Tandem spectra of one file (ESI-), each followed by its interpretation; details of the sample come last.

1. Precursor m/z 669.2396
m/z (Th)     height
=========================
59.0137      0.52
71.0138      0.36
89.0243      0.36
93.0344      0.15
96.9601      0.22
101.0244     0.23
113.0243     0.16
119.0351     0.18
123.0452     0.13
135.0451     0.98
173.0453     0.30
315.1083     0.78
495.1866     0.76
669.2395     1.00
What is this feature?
Fragment formulas: 315.1083 C14H19O8-, 135.0451 C8H7O2-. Ion formula C31H41O16-; adduct and structure open. Energy setting: 27.5.

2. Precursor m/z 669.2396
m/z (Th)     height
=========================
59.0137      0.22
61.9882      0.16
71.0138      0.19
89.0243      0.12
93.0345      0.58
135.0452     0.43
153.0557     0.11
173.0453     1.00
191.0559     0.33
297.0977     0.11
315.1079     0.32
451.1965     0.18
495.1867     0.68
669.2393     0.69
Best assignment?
Main product ions: 495.1867 C24H31O11-, 173.0453 C7H9O5-. Ion formula C31H41O16-; adduct and structure open. Energy setting: 27.5.

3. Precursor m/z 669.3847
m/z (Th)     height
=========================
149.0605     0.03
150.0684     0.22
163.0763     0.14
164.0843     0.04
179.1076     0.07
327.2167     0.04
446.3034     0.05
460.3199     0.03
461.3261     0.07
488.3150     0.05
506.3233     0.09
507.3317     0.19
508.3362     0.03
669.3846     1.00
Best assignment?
Main product ions: 179.1076 C11H15O2-, 163.0763 C10H11O2-, 149.0605 C9H9O2-. Likely formula C35H58O12 ([M-H]-, ion C35H57O12-). Energy setting: 27.5.

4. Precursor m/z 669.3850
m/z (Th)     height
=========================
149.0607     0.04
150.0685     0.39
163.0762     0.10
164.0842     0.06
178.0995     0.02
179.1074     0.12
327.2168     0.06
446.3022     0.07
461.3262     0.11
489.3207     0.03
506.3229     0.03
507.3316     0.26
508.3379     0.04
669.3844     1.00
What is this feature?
Peaks explained: 179.1074 C11H15O2-, 163.0762 C10H11O2-, 149.0607 C9H9O2-. Likely formula C35H58O12 ([M-H]-, ion C35H57O12-). Energy setting: 27.5.

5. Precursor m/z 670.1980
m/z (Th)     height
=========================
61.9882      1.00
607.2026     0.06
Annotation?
Precursor ion composition C33H30FN7O6P-; no structure assigned. Energy setting: 27.5.

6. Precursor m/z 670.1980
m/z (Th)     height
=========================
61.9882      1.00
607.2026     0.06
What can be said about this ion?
Formula only (level 4): ion C33H30FN7O6P-; adduct uncertain. Energy setting: 27.5.

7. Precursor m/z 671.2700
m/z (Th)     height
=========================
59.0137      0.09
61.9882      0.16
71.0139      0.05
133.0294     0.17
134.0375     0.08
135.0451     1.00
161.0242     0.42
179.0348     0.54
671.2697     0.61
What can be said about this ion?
Fragment formulas: 179.0348 C9H7O4-, 135.0451 C8H7O2-. Ion formula C35H43O13-; adduct and structure open. Class: Prenol lipids. Energy setting: 27.5.

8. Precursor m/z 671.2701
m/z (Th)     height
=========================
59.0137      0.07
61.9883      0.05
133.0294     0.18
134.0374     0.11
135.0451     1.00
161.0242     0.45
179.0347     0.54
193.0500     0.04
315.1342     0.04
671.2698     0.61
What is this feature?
Fragment formulas: 179.0347 C9H7O4-, 135.0451 C8H7O2-. Likely formula C35H44O13 ([M-H]-, ion C35H43O13-). Class: Prenol lipids. Energy setting: 27.5.

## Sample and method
Organism listed for the study: Osmanthus fragrans
Instrument: Q Exactive
Project: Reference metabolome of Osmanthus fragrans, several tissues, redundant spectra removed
